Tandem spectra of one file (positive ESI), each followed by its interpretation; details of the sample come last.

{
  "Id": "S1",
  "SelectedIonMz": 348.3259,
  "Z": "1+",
  "peak_list": [[83.0854,0.011],[91.0541,0.503,"C7H7+"],[136.1117,0.018],[240.2682,0.269,"C16H34N+"],[256.2631,0.295,"C16H34NO+ loss of C7H8"],[348.3258,1.000,"precursor"]]
}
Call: Ion formula C23H42NO+; adduct and structure open. Likely class: Benzene and substituted derivatives. Observed at 315 s.

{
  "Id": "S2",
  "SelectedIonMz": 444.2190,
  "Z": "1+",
  "peak_list": [[120.0444,0.119,"C7H6NO+"],[163.0214,0.025],[178.0322,0.080,"C9H8NOS+"],[190.0318,1.000,"C10H8NOS+"],[208.0424,0.470,"C10H10NO2S+"],[237.1839,0.028],[249.1844,0.036],[273.1844,0.077,"C18H25O2+"],[426.2093,0.600,"C25H32NO3S+ loss of H2O"],[444.2172,0.059,"precursor"]]
}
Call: C25H34NO4S+; most likely C25H33NO4S as [M+H]+. No structure assigned. Observed at 326 s.

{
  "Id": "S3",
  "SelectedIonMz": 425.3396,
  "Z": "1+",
  "peak_list": [[81.0699,0.501,"C6H9+"],[93.0698,0.135,"C7H9+"],[95.0854,1.000,"C7H11+"],[105.0700,0.124,"C8H9+"],[107.0854,0.183,"C8H11+"],[109.1010,0.364,"C8H13+"],[121.1008,0.162,"C9H13+"],[123.1170,0.120,"C9H15+"],[133.1012,0.183,"C10H13+"],[135.1165,0.158,"C10H15+"],[137.1322,0.514,"C10H17+"],[149.1320,0.120,"C11H17+"],[159.1168,0.146,"C12H15+"],[407.3301,0.940,"C29H43O+ loss of H2O"]]
}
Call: Ion formula C29H45O2+; adduct and structure open. Likely class: Steroids and steroid derivatives. Observed at 348 s.

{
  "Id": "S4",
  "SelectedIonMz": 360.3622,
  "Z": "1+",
  "peak_list": [[91.0541,0.492,"C7H7+"],[119.0854,0.037,"C9H11+"],[136.1120,0.056,"C9H14N+"],[268.2994,0.229,"C18H38N+ loss of C7H8"],[360.3619,1.000,"precursor"]]
}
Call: [M]+ of C25H46N: Cetalkonium, CCCCCCCCCCCCCCCC[N+](C)(C)Cc1ccccc1, or an isomer much like it. Likely class: Benzene and substituted derivatives. Observed at 403 s.
Candidates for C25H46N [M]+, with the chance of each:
- Cetalkonium, CCCCCCCCCCCCCCCC[N+](C)(C)Cc1ccccc1 (48%)
- something else (52%)

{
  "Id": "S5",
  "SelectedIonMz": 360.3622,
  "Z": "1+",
  "peak_list": [[91.0541,0.477,"C7H7+"],[119.0852,0.021,"C9H11+"],[136.1119,0.047,"C9H14N+"],[268.2993,0.270,"C18H38N+ loss of C7H8"],[360.3620,1.000,"precursor"]]
}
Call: [M]+ of C25H46N: Cetalkonium, CCCCCCCCCCCCCCCC[N+](C)(C)Cc1ccccc1, or an isomer much like it. Likely class: Benzene and substituted derivatives. Observed at 430 s.
Candidates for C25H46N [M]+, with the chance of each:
- Cetalkonium, CCCCCCCCCCCCCCCC[N+](C)(C)Cc1ccccc1 (49%)
- something else (51%)

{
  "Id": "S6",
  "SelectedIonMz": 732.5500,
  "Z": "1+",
  "peak_list": [[81.0700,0.024],[86.0964,0.124,"C5H12N+"],[125.0002,0.070,"C2H6O4P+"],[184.0730,1.000,"C5H15NO4P+"],[603.5326,0.123,"C39H71O4+"],[732.5550,0.020,"precursor"]]
}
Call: Fragments are those of a phosphatidylcholine. Mass fits PC 32:1, C40H78NO8P, as [M+H]+. Sum composition; the individual chains are not resolved. Observed at 314 s.

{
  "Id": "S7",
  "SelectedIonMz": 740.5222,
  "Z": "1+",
  "peak_list": [[79.0544,0.061,"C6H7+"],[81.0699,0.166,"C6H9+"],[83.0856,0.061,"C6H11+"],[86.0964,0.082,"C5H12N+"],[95.0853,0.178,"C7H11+"],[107.0853,0.038],[109.1010,0.085,"C8H13+"],[120.9659,0.082],[121.1008,0.082,"C9H13+"],[124.9998,0.067,"C2H6O4P+"],[164.0077,0.087],[184.0730,1.000,"C5H15NO4P+"],[551.5032,0.137,"C35H67O4+"],[599.4987,0.545]]
}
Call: Ion formula C41H75NO8P+; adduct and structure open. Likely class: Glycerophospholipids. Observed at 462 s.

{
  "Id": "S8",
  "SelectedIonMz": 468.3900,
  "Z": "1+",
  "peak_list": [[85.1012,0.145,"C6H13+"],[89.0596,1.000],[99.1173,0.035],[102.0914,0.049],[133.0857,0.482],[166.1610,0.024],[177.1120,0.192],[257.2480,0.029],[276.9890,0.026],[283.1755,0.171,"C12H27O7+"],[311.2937,0.241],[368.3531,0.301,"C23H46NO2+"],[441.7422,0.028],[451.3625,0.114,"C24H51O7+ loss of NH3"]]
}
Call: Ion formula C24H54NO7+; adduct and structure open. Likely class: Organooxygen compounds. Observed at 328 s.

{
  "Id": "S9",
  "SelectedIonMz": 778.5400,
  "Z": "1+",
  "peak_list": [[81.0699,0.033],[86.0964,0.196,"C5H12N+"],[125.0000,0.050],[146.9817,0.218,"C2H5NaO4P+"],[150.8517,0.021],[184.0729,1.000],[288.0463,0.023],[293.8918,0.024],[521.3074,0.029],[522.3104,0.048],[595.4706,0.089],[664.0281,0.026],[675.5447,0.028],[778.5488,0.461]]
}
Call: Ion formula C42H78NNaO8P+; adduct and structure open. Likely class: Glycerophospholipids. Observed at 423 s.

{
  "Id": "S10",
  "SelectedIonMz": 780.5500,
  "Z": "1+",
  "peak_list": [[86.0964,0.133,"C5H12N+"],[124.9996,0.063,"C2H6O4P+"],[131.0854,0.043,"C10H11+"],[173.1322,0.125,"C13H17+"],[184.0730,1.000,"C5H15NO4P+"]]
}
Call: Level 3: PC 36:5 | C44H78NO8P | [M+H]+. Observed at 347 s.

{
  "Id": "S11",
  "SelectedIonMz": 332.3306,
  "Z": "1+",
  "peak_list": [[91.0541,0.422,"C7H7+"],[136.1116,0.018,"C9H14N+"],[228.8757,0.013],[240.2682,0.227,"C16H34N+ loss of C7H8"],[246.8841,0.009],[268.8702,0.020],[286.8810,0.019],[332.3305,1.000,"precursor"]]
}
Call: [M]+ of C23H42N: Benzyl-dimethyl-tetradecylammonium, CCCCCCCCCCCCCC[N+](C)(C)Cc1ccccc1, or an isomer much like it. Likely class: Benzene and substituted derivatives. Observed at 464 s.
Candidates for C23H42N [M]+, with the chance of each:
- Benzyl-dimethyl-tetradecylammonium, CCCCCCCCCCCCCC[N+](C)(C)Cc1ccccc1 (93%)
- something else (7%)

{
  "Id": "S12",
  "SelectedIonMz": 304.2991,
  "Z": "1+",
  "peak_list": [[91.0541,0.451,"C7H7+"],[212.2369,0.263,"C14H30N+ loss of C7H8"],[304.2989,1.000,"precursor"]]
}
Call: Ion formula C21H38N+; adduct and structure open. Likely class: Benzene and substituted derivatives. Observed at 315 s.

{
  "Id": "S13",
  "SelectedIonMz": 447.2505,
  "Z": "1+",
  "peak_list": [[81.0700,0.395,"C6H9+"],[93.0698,0.239,"C7H9+"],[95.0854,0.424,"C7H11+"],[107.0854,0.205,"C8H11+"],[109.1011,0.195,"C8H13+"],[112.9997,1.000,"CH6O4P+"],[119.0854,0.323,"C9H11+"],[121.1010,0.189,"C9H13+"],[133.1007,0.133,"C10H13+"],[135.1166,0.140,"C10H15+"],[169.0259,0.825,"C4H10O5P+"],[243.2112,0.120,"C18H27+"],[261.2207,0.324,"C18H29O+"],[335.2577,0.885,"C21H35O3+"]]
}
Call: C22H40O7P+; most likely C22H39O7P as [M+H]+. No structure assigned. Likely class: Glycerophospholipids. Observed at 302 s.
Candidates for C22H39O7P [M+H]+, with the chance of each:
- CCC=CCC=CCC=CCCCCCCCC(=O)OCC(O)COP(=O)(O)OC (in silico) (11%)
- CCC=CCC=CCC=CCCCCCCCC(=O)OC(CO)COP(=O)(O)OC (in silico) (4%)
- something else (85%)

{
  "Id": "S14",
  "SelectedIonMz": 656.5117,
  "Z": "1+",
  "peak_list": [[79.0543,0.170,"C6H7+"],[81.0700,0.456,"C6H9+"],[93.0698,0.280,"C7H9+"],[95.0854,0.312,"C7H11+"],[99.0802,0.146,"C6H11O+"],[105.0698,0.161,"C8H9+"],[107.0854,0.211,"C8H11+"],[109.0648,0.218,"C7H9O+"],[119.0852,0.697,"C9H11+"],[123.0804,0.233,"C8H11O+"],[131.0853,0.197,"C10H11+"],[273.1843,0.224,"C18H25O2+"],[291.1948,0.239,"C18H27O3+"],[313.2727,1.000,"C19H37O3+"]]
}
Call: C37H70NO8+; most likely C37H66O8 as [M+NH4]+. No structure assigned. Likely class: Fatty Acyls. Observed at 359 s.
Candidates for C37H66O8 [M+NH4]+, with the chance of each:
- CCCCCCCCCCCCCCCC(=O)OCC(O)COC(=O)CC=CCC1C(O)CC(O)C1C=CC(O)CCCCC (10%)
- CCCCCC(O)C=CC1C(O)CC(O)C1CC=CCC(=O)OCC(O)COC(=O)CCCCCCCCCCCCC(C)C (7%)
- Bullatalicin, CCCCCCCCCCC(O)C1CCC(C(O)CCC(O)C2CCC(CCCCCCCC(O)CC3=CC(C)OC3=O)O2)O1 (5%)
- something else (78%)

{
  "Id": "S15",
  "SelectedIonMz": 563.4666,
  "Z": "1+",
  "peak_list": [[111.0439,0.027],[135.0441,0.023],[153.0546,0.115,"C8H9O3+"],[181.0493,0.084,"C9H9O4+"],[191.1061,0.068,"C12H15O2+"],[209.1171,1.000,"C12H17O3+"],[219.1017,0.028],[237.1120,0.903,"C13H17O4+"],[265.1794,0.024],[293.1743,0.113,"C17H25O4+"]]
}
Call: Ion formula C35H63O5+; adduct and structure open. Observed at 439 s.

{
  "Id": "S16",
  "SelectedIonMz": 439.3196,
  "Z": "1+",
  "peak_list": [[81.0700,0.157,"C6H9+"],[93.0698,0.117,"C7H9+"],[95.0854,0.328,"C7H11+"],[107.0856,0.120,"C8H11+"],[109.1009,0.151,"C8H13+"],[119.0852,0.107,"C9H11+"],[133.1011,0.103,"C10H13+"],[135.1168,0.060,"C10H15+"],[137.1321,0.185,"C10H17+"],[149.1325,0.056,"C11H17+"],[201.1267,0.053,"C14H17O+"],[403.2990,0.130,"C29H39O+ loss of 2 H2O"],[421.3095,0.270,"C29H41O2+ loss of H2O"],[439.3200,1.000,"precursor"]]
}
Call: Ion formula C29H43O3+; adduct and structure open. Observed at 318 s.

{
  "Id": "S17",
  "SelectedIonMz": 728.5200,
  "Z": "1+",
  "peak_list": [[79.0543,0.023],[81.0699,0.064,"C6H9+"],[86.0964,0.128,"C5H12N+"],[93.0698,0.037],[95.0854,0.064,"C7H11+"],[109.1014,0.030],[121.1009,0.030],[124.9996,0.051,"C2H6O4P+"],[184.0731,1.000,"C5H15NO4P+"],[573.4877,0.036],[599.4999,0.157,"C39H67O4+"]]
}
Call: Fragments are those of a phosphatidylcholine. Mass fits PC 32:3, C40H74NO8P, as [M+H]+. Observed at 462 s.

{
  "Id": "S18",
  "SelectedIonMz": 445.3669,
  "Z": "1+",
  "peak_list": [[81.0699,0.387,"C6H9+"],[83.0855,0.442,"C6H11+"],[95.0854,0.444,"C7H11+"],[97.1010,0.344,"C7H13+"],[107.0853,0.269,"C8H11+"],[109.1010,0.286,"C8H13+"],[111.1169,0.200,"C8H15+"],[121.1010,0.202,"C9H13+"],[137.0595,0.449,"C8H9O2+"],[139.0750,1.000,"C8H11O2+"],[149.1322,0.185,"C11H17+"],[151.0754,0.211,"C9H11O2+"],[165.0904,0.279,"C10H13O2+"],[417.3724,0.349,"C28H49O2+ loss of CO"]]
}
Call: Ion formula C29H49O3+; adduct and structure open. Observed at 416 s.

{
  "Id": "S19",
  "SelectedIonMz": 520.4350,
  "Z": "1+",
  "peak_list": [[85.1012,0.058,"C6H13+"],[107.0489,0.071,"C7H7O+"],[121.0646,0.032],[135.0437,0.049,"C8H7O2+"],[149.0594,0.215,"C9H9O2+"],[177.0544,1.000,"C10H9O3+"],[195.0650,0.052,"C10H11O4+"],[205.1218,0.035],[213.0756,0.074],[233.1169,0.100,"C14H17O3+"]]
}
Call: C32H58NO4+; most likely C32H54O4 as [M+NH4]+. No structure assigned. Observed at 414 s.

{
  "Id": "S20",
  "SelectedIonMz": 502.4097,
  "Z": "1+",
  "peak_list": [[81.0699,0.109,"C6H9+"],[83.0855,0.092,"C6H11+"],[85.1012,0.112,"C6H13+"],[95.0855,0.211,"C7H11+"],[97.1010,0.062,"C7H13+"],[109.1010,0.821,"C8H13+"],[119.0854,0.067,"C9H11+"],[123.1168,0.057,"C9H15+"],[155.1062,0.151,"C9H15O2+"],[173.1170,0.383,"C9H17O3+"],[229.1431,0.955,"C12H21O4+"],[239.2362,0.054,"C16H31O+"],[313.2728,1.000,"C19H37O3+"],[467.3725,0.814,"C28H51O5+ loss of H2O + NH3"]]
}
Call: Tentative composition C28H56NO6+. Observed at 353 s.

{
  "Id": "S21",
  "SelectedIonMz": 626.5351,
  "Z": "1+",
  "peak_list": [[81.0700,0.331,"C6H9+"],[83.0856,0.142,"C6H11+"],[85.1012,0.114,"C6H13+"],[95.0853,0.397,"C7H11+"],[99.0803,0.258,"C6H11O+"],[107.0854,0.109,"C8H11+"],[109.1010,0.216,"C8H13+"],[147.1163,0.217,"C11H15+"],[163.1482,0.109,"C12H19+"],[261.2207,0.134,"C18H29O+"],[279.2311,0.191,"C18H31O2+"],[313.2728,1.000,"C19H37O3+"],[353.2687,0.263,"C21H37O4+"],[591.4992,0.197,"C37H67O5+ loss of H2O + NH3"]]
}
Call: Tentative composition C37H72NO6+. Observed at 418 s.

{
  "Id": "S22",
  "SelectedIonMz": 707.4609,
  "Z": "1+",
  "peak_list": [[79.0543,0.144,"C6H7+"],[81.0700,0.187,"C6H9+"],[91.0543,0.079,"C7H7+"],[93.0697,0.162,"C7H9+"],[95.0854,0.240,"C7H11+"],[107.0851,0.124,"C8H11+"],[109.1011,0.133,"C8H13+"],[121.1011,0.106,"C9H13+"],[134.9815,0.917,"CH5NaO4P+"],[184.0730,0.072],[573.4865,0.165],[578.5213,0.275],[595.4688,1.000],[707.4601,0.233,"precursor"]]
}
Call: C38H69NaO8P+; most likely C38H69O8P as [M+Na]+. No structure assigned. Likely class: Glycerophospholipids. Observed at 320 s.
Candidates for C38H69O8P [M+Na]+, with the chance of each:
- CCC=CCC=CCC=CCCCCCCCC(=O)OC(COC(=O)CCCCCCCCCCCCCCC)COP(=O)(O)OC (30%)
- CCC=CCC=CCC=CCCCCCCCC(=O)OCC(COP(=O)(O)OC)OC(=O)CCCCCCCCCCCCCCC (in silico) (4%)
- CCCCC=CCC=CCCCCCCCC(=O)OC(COC(=O)CCCCCCCC=CCCCCCCC)COP(=O)(O)OC (3%)
- something else (63%)

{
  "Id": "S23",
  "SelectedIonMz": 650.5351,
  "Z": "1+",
  "peak_list": [[81.0700,0.769,"C6H9+"],[83.0856,0.222,"C6H11+"],[93.0697,0.382,"C7H9+"],[95.0854,0.719,"C7H11+"],[99.0804,0.364,"C6H11O+"],[107.0854,0.295,"C8H11+"],[109.1011,0.297,"C8H13+"],[121.1011,0.312,"C9H13+"],[147.1166,0.333,"C11H15+"],[163.1479,0.223,"C12H19+"],[279.2309,0.292,"C18H31O2+"],[337.2725,1.000,"C21H37O3+"],[353.2685,0.320,"C21H37O4+"],[615.4960,0.613,"C39H67O5+ loss of H2O + NH3"]]
}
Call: C39H72NO6+; most likely C39H68O6 as [M+NH4]+. No structure assigned. Likely class: Glycerolipids. Observed at 390 s.

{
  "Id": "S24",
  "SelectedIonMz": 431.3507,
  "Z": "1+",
  "peak_list": [[85.1011,0.086,"C6H13+"],[95.0855,0.050,"C7H11+"],[151.0751,0.256,"C9H11O2+"],[165.0544,0.090,"C9H9O3+"],[165.0913,0.100,"C10H13O2+"],[167.0701,1.000,"C9H11O3+"],[175.0753,0.040],[177.0914,0.043,"C11H13O2+"],[179.0705,0.088,"C10H11O3+"],[193.0857,0.168,"C11H13O3+"],[203.1069,0.053,"C13H15O2+"],[207.1015,0.195,"C12H15O3+"],[221.1165,0.085,"C13H17O3+"],[431.3492,0.280,"precursor"]]
}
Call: Ion formula C28H47O3+; adduct and structure open. Observed at 392 s.

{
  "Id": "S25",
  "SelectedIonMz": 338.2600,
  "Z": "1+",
  "peak_list": [[91.0541,0.843,"C7H7+"],[92.0260,0.056,"C3H7ClN+"],[210.2214,0.040,"C14H28N+"],[212.2369,0.062,"C14H30N+"],[246.1978,0.246,"C14H29ClN+ loss of C7H8"],[302.2833,0.022],[338.2603,1.000,"precursor"]]
}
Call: Ion formula C21H37ClN+; adduct and structure open. Likely class: Benzene and substituted derivatives. Observed at 311 s.

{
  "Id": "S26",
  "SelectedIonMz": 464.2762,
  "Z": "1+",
  "peak_list": [[81.0699,0.186,"C6H9+"],[93.0698,0.123,"C7H9+"],[95.0853,0.201,"C7H11+"],[107.0854,0.139,"C8H11+"],[109.1011,0.125,"C8H13+"],[112.9998,0.403,"CH6O4P+"],[119.0855,0.054,"C9H11+"],[121.1010,0.154,"C9H13+"],[135.1165,0.057,"C10H15+"],[149.1324,0.057,"C11H17+"],[169.0258,0.618,"C4H10O5P+"],[261.2217,0.125,"C18H29O+"],[335.2574,1.000,"C21H35O3+"],[335.2946,0.055]]
}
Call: C22H43NO7P+; most likely C22H39O7P as [M+NH4]+. No structure assigned. Likely class: Glycerophospholipids. Observed at 303 s.
Candidates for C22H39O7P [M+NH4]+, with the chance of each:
- CCC=CCC=CCC=CCCCCCCCC(=O)OCC(O)COP(=O)(O)OC (in silico) (16%)
- CCC=CCC=CCC=CCCCCCCCC(=O)OC(CO)COP(=O)(O)OC (in silico) (3%)
- something else (81%)

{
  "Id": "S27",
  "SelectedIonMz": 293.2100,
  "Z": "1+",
  "peak_list": [[79.0544,0.525,"C6H7+"],[81.0700,0.738,"C6H9+"],[91.0541,0.529,"C7H7+"],[93.0700,0.479,"C7H9+"],[95.0854,0.422,"C7H11+"],[105.0697,0.889,"C8H9+"],[107.0854,0.653,"C8H11+"],[119.0857,0.536,"C9H11+"],[131.0856,0.383,"C10H11+"],[133.1009,0.733,"C10H13+"],[147.1165,0.432,"C11H15+"],[149.0958,0.683,"C10H13O+"],[219.1738,0.299,"C15H23O+ loss of C3H6O2"],[275.2002,1.000,"C18H27O2+ loss of H2O"]]
}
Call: Ion formula C18H29O3+; adduct and structure open. Observed at 308 s.

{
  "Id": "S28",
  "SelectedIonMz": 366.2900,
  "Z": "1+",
  "peak_list": [[91.0541,0.630,"C7H7+"],[136.1118,0.028],[238.2525,0.340,"C16H32N+"],[274.2292,0.059,"C16H33ClN+ loss of C7H8"],[330.3148,0.937,"C23H40N+ loss of HCl"],[366.2916,1.000,"precursor"]]
}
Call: C23H41ClN+; most likely C23H40ClN as [M+H]+. No structure assigned. Likely class: Benzene and substituted derivatives. Observed at 319 s.

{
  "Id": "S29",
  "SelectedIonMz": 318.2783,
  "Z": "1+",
  "peak_list": [[91.0541,1.000,"C7H7+"],[183.1741,0.085,"C12H23O+"],[198.2217,0.027],[212.2369,0.026],[226.2163,0.748,"C14H28NO+ loss of C7H8"],[318.2783,0.833,"precursor"]]
}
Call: Ion formula C21H36NO+; adduct and structure open. Likely class: Benzene and substituted derivatives. Observed at 307 s.

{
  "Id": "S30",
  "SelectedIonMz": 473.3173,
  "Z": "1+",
  "peak_list": [[125.9579,0.020],[249.0675,0.175,"C13H14O3P+"],[305.1292,0.362,"C17H22O3P+"],[361.1921,1.000,"C21H30O3P+"],[417.2555,0.293,"C25H38O3P+ loss of C4H8"],[473.3185,0.036,"precursor"]]
}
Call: C29H46O3P+; most likely C29H45O3P as [M+H]+. No structure assigned. Likely class: Benzene and substituted derivatives. Observed at 357 s.
Candidates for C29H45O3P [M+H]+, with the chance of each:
- CC(C)(C)c1ccc(OP(C)(=O)Oc2ccc(C(C)(C)C)cc2C(C)(C)C)c(C(C)(C)C)c1 (25%)
- bis(2,4-ditert-butylphenyl) methyl phosphite, COP(Oc1ccc(C(C)(C)C)cc1C(C)(C)C)Oc1ccc(C(C)(C)C)cc1C(C)(C)C (14%)
- Cc1cc(C(C)(C)C)c(OP(O)Oc2ccc(C(C)(C)C)cc2C(C)(C)C)c(C(C)(C)C)c1 (11%)
- something else (50%)

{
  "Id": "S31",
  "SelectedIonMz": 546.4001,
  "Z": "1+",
  "peak_list": [[85.1012,0.244,"C6H13+"],[89.0596,1.000],[104.1068,0.484],[121.0646,0.460,"C8H9O+"],[133.0858,0.784],[147.0805,0.119,"C10H11O+"],[165.0909,0.323,"C10H13O2+"],[177.1120,0.245],[209.1169,0.135,"C12H17O3+"],[247.2055,0.264,"C17H27O+"],[291.2311,0.416,"C19H31O2+"],[403.2325,0.163,"C20H35O8+"],[487.2792,0.282],[529.3735,0.199,"C29H53O8+ loss of NH3"]]
}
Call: Ion formula C29H56NO8+; adduct and structure open. Likely class: Phenol ethers. Observed at 322 s.

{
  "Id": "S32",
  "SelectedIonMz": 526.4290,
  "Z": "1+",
  "peak_list": [[85.1012,0.126,"C6H13+"],[89.0597,1.000],[97.1011,0.025],[133.0858,0.547],[177.1121,0.130],[239.1486,0.020],[283.1737,0.021],[327.2009,0.121,"C14H31O8+"],[509.4052,0.064,"C27H57O8+ loss of NH3"]]
}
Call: C27H60NO8+; most likely C27H56O8 as [M+NH4]+. No structure assigned. Likely class: Organooxygen compounds. Observed at 334 s.
Candidates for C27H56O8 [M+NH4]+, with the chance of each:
- CCCCCCCCCCCCCOCCOCCOCCOCCOCCOCCOCCO (19%)
- CCCCCCCCCCCC(C)OCCOCCOCCOCCOCCOCCOCCO (in silico) (10%)
- something else (71%)

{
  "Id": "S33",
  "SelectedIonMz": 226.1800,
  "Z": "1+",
  "peak_list": [[79.0543,0.264,"C6H7+"],[81.0699,0.932,"C6H9+"],[91.0541,0.193,"C7H7+"],[93.0698,0.444,"C7H9+"],[95.0854,0.878,"C7H11+"],[107.0854,0.650,"C8H11+"],[121.1010,0.265,"C9H13+"],[131.0853,0.464,"C10H11+ loss of C3H13NO2"],[149.1324,0.266,"C11H17+ loss of C2H7NO2"],[163.1480,0.345,"C12H19+ loss of CH5NO2"],[173.1322,1.000,"C13H17+ loss of 2 H2O + NH3"],[191.1428,0.267,"C13H19O+ loss of H2O + NH3"],[209.1534,0.229,"C13H21O2+ loss of NH3"],[226.1798,0.403,"precursor"]]
}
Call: Level 3: related to the [M+H-H2O]+ ion of Brassylic acid, O=C(O)CCCCCCCCCCCC(=O)O, with +HN -O (-0.9840 Da). That gives C13H24NO2+. Most simply O replaced by NH (such as acid to amide), position undetermined. Treat the relationship as a lead only. Observed at 345 s.

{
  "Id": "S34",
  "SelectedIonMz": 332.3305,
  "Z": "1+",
  "peak_list": [[91.0541,0.444,"C7H7+"],[136.1120,0.013],[240.2682,0.251,"C16H34N+ loss of C7H8"],[332.3304,1.000,"precursor"]]
}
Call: [M]+ of C23H42N: Benzyl-dimethyl-tetradecylammonium, CCCCCCCCCCCCCC[N+](C)(C)Cc1ccccc1, or an isomer much like it. Likely class: Benzene and substituted derivatives. Observed at 432 s.
Candidates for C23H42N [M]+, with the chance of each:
- Benzyl-dimethyl-tetradecylammonium, CCCCCCCCCCCCCC[N+](C)(C)Cc1ccccc1 (49%)
- something else (51%)

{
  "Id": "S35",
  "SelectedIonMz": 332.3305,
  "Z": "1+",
  "peak_list": [[85.1012,0.024,"C6H13+"],[91.0542,0.523,"C7H7+"],[119.0854,0.047,"C9H11+"],[134.0963,0.012],[136.1119,0.379,"C9H14N+"],[240.2683,0.143,"C16H34N+ loss of C7H8"],[332.3306,1.000,"precursor"]]
}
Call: Ion formula C23H42N+; adduct and structure open. Likely class: Benzene and substituted derivatives. Observed at 324 s.

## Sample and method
Source: Cucumis melo
MS platform: Q Exactive
Study design: Melon seeds were treated with Bacillus subtilis NCIB 3610 wild type or mutants in extracellular matrix components, and metabolites of 5-day radicles were profiled. The study asks how matrix components change the metabolism of the plant root, compared with untreated seeds.
This injection: material: radicle section (root); time: 5 days after seed treatment; extract: methanol; root section: inicio
Dataset: Roots metabolome analysis bacteria
